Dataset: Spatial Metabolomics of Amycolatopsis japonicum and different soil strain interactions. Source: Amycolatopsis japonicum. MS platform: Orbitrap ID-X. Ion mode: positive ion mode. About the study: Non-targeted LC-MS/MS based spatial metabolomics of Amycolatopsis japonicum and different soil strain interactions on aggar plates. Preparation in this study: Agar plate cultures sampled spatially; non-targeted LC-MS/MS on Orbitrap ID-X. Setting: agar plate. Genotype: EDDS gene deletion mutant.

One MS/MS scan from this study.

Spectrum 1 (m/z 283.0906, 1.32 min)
154.0476	100 C5H9NNaO3+
212.0535	68 C7H11NNaO5+ loss of C3H5NO
150.0777	67
152.0320	63 C5H7NNaO3+
151.0806	63
283.0913	61 precursor
170.0427	54 C5H9NNaO4+
194.0427	35 C7H9NNaO4+ loss of C3H7NO2
84.0807	16 C5H10N+
84.0443	13 C4H6NO+
181.0616	13 C8H9N2O3+
223.0713	12 C10H11N2O4+ loss of H5NaO2
70.0649	10 C4H8N+
178.0987	8
81.0697	8 C6H9+
237.0865	7
108.0447	7 C6H6NO+
85.0284	7 C4H5O2+
134.0967	7 C9H12N+
193.0916	6
135.0549	6 C7H7N2O+
163.0814	6

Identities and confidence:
1 (283.0906): Ion formula C10H16N2NaO6+; adduct and structure open. Another ion of the same compound would help confirm this.
